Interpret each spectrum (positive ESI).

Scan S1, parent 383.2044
81.0701[3] C6H9+,
83.0492[2] C5H7O+,
85.0650[3] C5H9O+,
93.0699[2] C7H9+,
95.0856[4] C7H11+,
105.0698[2] C8H9+,
107.0856[3] C8H11+,
109.0648[2] C7H9O+,
109.1012[5] C8H13+,
119.0849[2] C9H11+,
121.1014[3] C9H13+,
123.1167[2] C9H15+,
133.1010[3] C10H13+,
135.1170[2] C10H15+,
192.1378[4],
205.1223[2] C13H17O2+,
267.1204[4] C12H20NaO5+,
279.1961[3] C17H27O3+,
281.1354[2] C13H22NaO5+,
327.1416[9] C14H24NaO7+ (C4H8 lost),
365.2871[4],
383.2041[100] C18H32NaO7+ (precursor)
-> Tributyl citrate, CCCCOC(=O)CC(O)(CC(=O)OCCCC)C(=O)OCCCC or a close isomer (C18H32O7, [M+Na]+). Class: Carboxylic acids and derivatives. Another ion of the same compound would help confirm this. Confidence 0.92. Retention time: 635 s.

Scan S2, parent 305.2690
83.0857[9] C6H11+,
85.1013[40] C6H13+,
87.0441[9] C4H7O2+,
89.0597[100],
131.1066[6] C7H15O2+,
217.1046[5]
-> Likely formula C17H36O4 ([M+H]+, ion C17H37O4+). Class: Organooxygen compounds. Confidence 0.99. Retention time: 636 s.
Possible structures for C17H36O4 [M+H]+ (probability): CCCCCCCCCCOCCOCCOCC(C)O (in silico): 17%; CCCCCCCCCCOCCOCCOCCCO (in silico): 3%; other: 80%

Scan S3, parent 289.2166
81.0700[14] C6H9+,
85.0649[100] C5H9O+,
95.0855[24] C7H11+,
105.0698[7] C8H9+,
107.0855[7] C8H11+,
109.1012[22] C8H13+,
119.0856[8] C9H11+,
121.1012[9] C9H13+,
123.1166[8] C9H15+,
145.1011[7] C11H13+,
159.1168[11] C12H15+,
161.0419[15],
175.0576[22],
187.1118[11] C13H15O+,
189.0733[20],
201.0733[12],
215.0890[21],
215.1435[10] C15H19O+ (C4H10O lost),
229.1042[17],
243.2107[12] C18H27+ (CH2O2 lost),
271.1693[12],
271.2051[44] C19H27O+ (H2O lost)
-> Composition C19H29O2+; not identified further. Confidence 1.00. Retention time: 613 s.

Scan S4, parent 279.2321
79.0545[37] C6H7+,
81.0701[91] C6H9+,
83.0857[46] C6H11+,
93.0700[73] C7H9+,
95.0856[100] C7H11+,
97.0649[24] C6H9O+,
107.0856[72] C8H11+,
109.1013[76] C8H13+,
119.0856[25] C9H11+,
121.1012[69] C9H13+,
123.1168[38] C9H15+,
135.1169[77] C10H15+,
149.0420[40],
149.0962[28] C10H13O+,
149.1326[26] C11H17+,
153.1274[87] C10H17O+,
163.0576[73],
167.1067[30] C10H15O2+,
177.0735[57],
191.0892[55],
205.1040[33],
261.2206[47] C18H29O+ (H2O lost)
-> Composition C18H31O2+; not identified further. Class: Fatty Acyls. Confidence 1.00. Retention time: 619 s.

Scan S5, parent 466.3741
81.0700[5] C6H9+,
83.0856[7] C6H11+,
85.1013[29] C6H13+,
87.0442[26] C4H7O2+,
89.0598[59],
97.1013[9] C7H13+,
103.0390[100] C4H7O3+,
103.0754[71] C5H11O2+,
117.0547[37] C5H9O3+,
121.0860[15] C5H13O3+,
131.0705[12] C6H11O3+,
133.0861[30],
147.0651[8] C6H11O4+,
147.1014[8] C7H15O3+,
163.0967[5] C7H15O4+,
167.1070[8] C10H15O2+,
207.1228[20] C9H19O5+,
235.1177[8] C10H19O6+,
239.1485[6] C10H23O6+,
253.1277[10] C10H21O7+,
285.2788[5] C18H37O2+,
449.3476[7] C24H49O7+ (NH3 lost)
-> Ion formula probably C24H52NO7+. Confidence 0.52. Retention time: 674 s.
Possible structures for C24H48O7 [M+NH4]+ (probability): CCCCCCCCCCCCCCOCCOCCOCCOCCOCC(=O)O: 31%; other: 69%

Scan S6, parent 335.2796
85.1013[25],
89.0598[100],
107.0704[6] C4H11O3+,
133.0860[34],
151.0966[5] C6H15O4+,
177.1123[6],
195.1227[18] C8H19O5+,
335.2826[5] C18H39O5+ (precursor)
-> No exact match. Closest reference: Tetraethyleneglycol monobutyl ether, CCCCOCCOCCOCCOCCO ([M+H]+ 251.1853), shifted by +84.0939 (+C6H12). Ion C18H39O5+, neutral C18H38O5. Treat the relationship as a lead only. Retention time: 623 s.

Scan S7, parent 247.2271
85.1013[49] C6H13+,
89.0598[100],
95.0857[4] C7H11+,
107.0704[75] C4H11O3+,
124.0872[6],
131.0856[5],
145.1014[6],
159.1169[6],
173.1325[7],
187.1479[5],
201.1637[6],
229.1593[8],
229.1943[4]
-> Likely formula C14H30O3 ([M+H]+, ion C14H31O3+). Confidence 0.98. Retention time: 624 s.
Possible structures for C14H30O3 [M+H]+ (probability): 2-(2-decoxyethoxy)ethanol, CCCCCCCCCCOCCOCCO: 37%; other: 63%

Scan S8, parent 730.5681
97.1012[7] C7H13+,
101.0964[9] C6H13O+,
107.0854[4] C8H11+,
109.1015[4] C8H13+,
115.1118[67] C7H15O+,
117.0911[47] C6H13O2+,
173.1537[100] C10H21O2+,
175.1331[6] C9H19O3+,
231.1947[10] C13H27O3+
-> Likely formula C37H76O12 ([M+NH4]+, ion C37H80NO12+). Class: Organooxygen compounds. Confidence 0.91. Retention time: 668 s.
Possible structures for C37H76O12 [M+NH4]+ (probability): CCCCOCC(C)OCC(C)OCC(C)OCC(C)OCC(C)OCC(C)OCC(C)OCC(C)OCC(C)OCC(C)OCC(C)O: 38%; CCCCOC(C)COC(C)COC(C)COC(C)COC(C)COC(C)COC(C)COC(C)COC(C)COC(C)COC(C)CO: 13%; CCCCOCCCOCCCOCCCOCCCOCCCOCCCOCCCOCCCOCCCOCCCOCCCO: 3%; other: 46%

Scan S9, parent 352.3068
85.1013[22] C6H13+,
89.0598[100],
107.0703[7] C4H11O3+,
133.0859[45],
151.0966[7] C6H15O4+,
177.1122[10],
195.1227[53] C8H19O5+,
335.2794[28] C18H39O5+ (NH3 lost)
-> Likely formula C18H38O5 ([M+NH4]+, ion C18H42NO5+). Class: Organooxygen compounds. Confidence 0.99. Retention time: 622 s.
Possible structures for C18H38O5 [M+NH4]+ (probability): 2-[2-[2-(2-decoxyethoxy)ethoxy]ethoxy]ethanol, CCCCCCCCCCOCCOCCOCCOCCO: 37%; 2-[2-[2-[2-(8-methylnonoxy)ethoxy]ethoxy]ethoxy]ethanol, CC(C)CCCCCCCOCCOCCOCCOCCO: 5%; other: 58%

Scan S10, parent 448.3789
81.0702[5] C6H9+,
84.0810[6] C5H10N+,
85.0650[55] C5H9O+,
93.0699[8] C7H9+,
95.0856[9] C7H11+,
107.0856[17] C8H11+,
108.0810[12] C7H10N+,
109.0650[7] C7H9O+,
109.1012[5] C8H13+,
121.1013[12] C9H13+,
123.0805[6] C8H11O+,
125.0961[7] C8H13O+,
131.0856[16] C10H11+,
139.1118[5] C9H15O+,
148.1121[29] C10H14N+,
149.0963[69] C10H13O+,
166.1228[100] C10H16NO+,
167.1068[22] C10H15O2+,
199.1327[5] C11H19O3+,
213.1484[6] C12H21O3+,
282.2795[11] C18H36NO+,
430.3678[6] C28H48NO2+ (H2O lost)
-> Composition C28H50NO3+; not identified further. Confidence 0.99. Retention time: 677 s.

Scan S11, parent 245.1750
79.0545[9] C6H7+,
81.0701[13] C6H9+,
83.0857[15] C6H11+,
85.0650[6] C5H9O+,
93.0700[18] C7H9+,
95.0856[13] C7H11+,
97.0649[21] C6H9O+,
97.1012[5] C7H13+,
107.0856[21] C8H11+,
109.1013[9] C8H13+,
111.0805[9] C7H11O+,
111.1169[7] C8H15+,
121.1012[12] C9H13+,
125.0962[5] C8H13O+,
135.1168[100] C10H15+,
145.1013[12] C11H13+,
153.1275[76] C10H17O+ (C3H8O3 lost),
163.1118[23] C11H15O+ (C2H10O3 lost),
181.1222[7] C11H17O2+ (C2H8O2 lost),
185.1537[7] C11H21O2+ (C2H4O2 lost),
227.1431[6],
231.1593[85] C12H23O4+ (CH2 lost)
-> Likely formula C13H24O4 ([M+H]+, ion C13H25O4+). Class: Fatty Acyls. Confidence 0.99. Retention time: 611 s.
Possible structures for C13H24O4 [M+H]+ (probability): Dimethyl undecanedioate, COC(=O)CCCCCCCCCC(=O)OC: 14%; 12-methoxy-12-oxododecanoic acid, COC(=O)CCCCCCCCCCC(=O)O: 4%; other: 82%

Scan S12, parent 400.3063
83.0857[4] C6H11+,
89.0598[35],
93.0700[6] C7H9+,
121.0649[45] C8H9O+,
133.0860[19],
147.0805[5] C10H11O+,
165.0911[34] C10H13O2+,
177.1125[5],
183.1018[4] C10H15O3+,
199.0731[12],
200.0766[7],
209.1172[9] C12H17O3+,
233.1900[6],
271.1542[100] C14H23O5+,
300.1653[5],
382.3489[4],
383.2794[9] C22H39O5+ (NH3 lost)
-> Composition C22H42NO5+; not identified further. Confidence 1.00. Retention time: 627 s.

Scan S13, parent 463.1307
91.0574[15] C4H11S+,
149.0450[7],
167.0554[19],
223.0638[60],
225.0430[52],
227.0223[9],
281.0506[11] C16H11NO2S+•,
283.0305[9],
285.0097[15],
297.0826[7],
299.0617[100] C16H13NO3S+•,
355.0703[18] C19H13F2N2OS+,
359.0285[5]
-> [M+H-2H2O]+ of C23H25F3N2O5S; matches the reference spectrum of CC1CN(c2ccc(OC(F)(F)F)cc2)CC(C)N1S(=O)(=O)c1cccc2c1CC(C(=O)O)C2. Retention time: 655 s.

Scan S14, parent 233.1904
81.0701[2] C6H9+,
93.0700[2] C7H9+,
95.0856[2] C7H11+,
107.0856[3] C8H11+,
109.1012[3] C8H13+,
119.0493[4] C8H7O+,
119.0854[2] C9H11+,
121.0648[2] C8H9O+,
121.1016[3] C9H13+,
135.0805[5] C9H11O+ (C7H14 lost),
135.1167[3] C10H15+ (C6H10O lost),
137.0961[3] C9H13O+ (C7H12 lost),
145.1011[3] C11H13+ (C5H12O lost),
159.1172[4] C12H15+ (C4H10O lost),
162.1040[11] C11H14O+•,
163.1118[14] C11H15O+ (C5H10 lost),
173.1327[2] C13H17+ (C3H8O lost),
177.1275[4] C12H17O+ (C4H8 lost),
187.1486[2] C14H19+ (C2H6O lost),
192.1383[8],
215.1432[3],
233.1902[100] C16H25O+ (precursor)
-> Composition C16H25O+; not identified further. Confidence 1.00. Retention time: 627 s.

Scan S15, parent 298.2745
81.0701[13] C6H9+,
83.0857[4] C6H11+,
93.0699[4] C7H9+,
95.0855[13] C7H11+,
96.0893[5],
97.1011[5] C7H13+,
98.0964[5] C6H12N+,
99.0805[25] C6H11O+,
107.0855[4] C8H11+,
109.1012[9] C8H13+,
110.1045[5],
116.1071[10] C6H14NO+,
123.1170[6] C9H15+,
124.1203[4],
164.1520[4],
172.1694[6] C10H22NO+,
200.2008[100] C12H26NO+ (C6H10O lost),
248.2463[8]
-> Likely formula C18H35NO2 ([M+H]+, ion C18H36NO2+). Confidence 0.71. Retention time: 648 s.

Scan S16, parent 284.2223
95.0856[4] C7H11+,
113.0234[100] C5H5O3+,
119.0855[5] C9H11+,
168.1019[5] C9H14NO2+,
224.1651[9] C13H22NO2+ (C3H8O lost)
-> Ion formula probably C16H30NO3+. Confidence 0.86. Retention time: 611 s.

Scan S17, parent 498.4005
81.0701[6] C6H9+,
85.1013[7] C6H13+,
89.0598[13] C4H9O2+,
93.0701[7] C7H9+,
95.0856[5] C7H11+,
97.1014[6] C7H13+,
101.0960[8] C6H13O+,
103.0390[14] C4H7O3+,
109.1012[5] C8H13+,
115.0755[5] C6H11O2+,
115.1118[48] C7H15O+,
117.0910[41] C6H13O2+,
133.0860[7] C6H13O3+,
133.1009[6] C10H13+,
173.1537[100] C10H21O2+,
175.1332[6] C9H19O3+,
231.1949[8] C13H27O3+,
481.3757[5]
-> Likely formula C25H52O8 ([M+NH4]+, ion C25H56NO8+). Class: Organooxygen compounds. Confidence 0.95. Retention time: 621 s.
Possible structures for C25H52O8 [M+NH4]+ (probability): CCCCOCC(C)OCC(C)OCC(C)OCC(C)OCC(C)OCC(C)OCC(C)O: 30%; CC(C)COC(C)COC(C)COC(C)COC(C)COC(C)COC(C)COC(C)CO: 5%; CCCCOC(C)COC(C)COC(C)COC(C)COC(C)COC(C)COC(C)CO: 4%; other: 61%

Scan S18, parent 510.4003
81.0700[7] C6H9+,
83.0855[7] C6H11+,
85.1013[20] C6H13+,
87.0441[17] C4H7O2+,
89.0598[67] C4H9O2+,
95.0856[15] C7H11+,
97.1012[6] C7H13+,
103.0390[100] C4H7O3+,
103.0753[22] C5H11O2+,
107.0858[8] C8H11+,
109.1011[7] C8H13+,
117.0543[22] C5H9O3+,
119.0855[11] C9H11+,
123.1165[5] C9H15+,
131.0702[15] C6H11O3+,
133.0861[23] C6H13O3+,
147.0652[8] C6H11O4+,
147.1011[18] C7H15O3+,
177.1125[10] C8H17O4+,
251.1502[6],
285.2803[9],
311.1725[7]
-> Likely formula C26H52O8 ([M+NH4]+, ion C26H56NO8+). Confidence 0.91. Retention time: 674 s.
Possible structures for C26H52O8 [M+NH4]+ (probability): CCCCCCCCCCCCCCOCCOCCOCCOCCOCCOCC(=O)O: 13%; other: 87%

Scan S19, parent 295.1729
105.0699[27] C8H9+,
133.0648[41] C9H9O+,
134.0726[19] C9H10O+•,
135.0804[100] C9H11O+,
151.0754[21] C9H11O2+,
165.0369[48] C9H9OS+,
167.0525[12] C9H11OS+,
179.0525[16] C10H11OS+,
277.1621[20] C17H25OS+ (H2O lost),
295.1723[14] C17H27O2S+ (precursor)
-> Ion formula probably C17H27O2S+. Confidence 0.79. Retention time: 616 s.

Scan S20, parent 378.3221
85.1014[12] C6H13+,
87.0442[20] C4H7O2+,
89.0598[10],
93.0699[15] C7H9+,
98.0002[36],
103.0389[4] C4H7O3+,
107.0701[7] C4H11O3+,
117.0547[100] C5H9O3+,
119.0705[6] C5H11O3+,
133.1011[12] C10H13+,
151.0968[5] C6H15O4+,
151.1120[10] C10H15O+,
168.1386[6] C10H18NO+,
179.0914[31] C7H15O5+,
185.0813[4],
199.1481[10] C15H19+,
228.2328[11] C14H30NO+,
337.2564[16]
-> Ion formula probably C20H44NO5+. Confidence 0.65. Retention time: 677 s.
Possible structures for C20H40O5 [M+NH4]+ (probability): methyl 2-[2-(2-tridecoxyethoxy)ethoxy]acetate, CCCCCCCCCCCCCOCCOCCOCC(=O)OC: 10%; other: 90%

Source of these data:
Source given for the study: environmental samples
MS platform: Q Exactive
Preparation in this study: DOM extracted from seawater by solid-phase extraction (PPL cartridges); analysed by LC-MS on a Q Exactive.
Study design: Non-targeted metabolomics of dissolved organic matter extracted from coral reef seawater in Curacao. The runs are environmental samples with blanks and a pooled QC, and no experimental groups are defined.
Run details: setting: coral reef; method: Q Exactive LC-MS; material: coral reef seawater dissolved organic matter; extract: solid-phase extraction (PPL)
Project: DOM - Curacao Coral Reef
Repository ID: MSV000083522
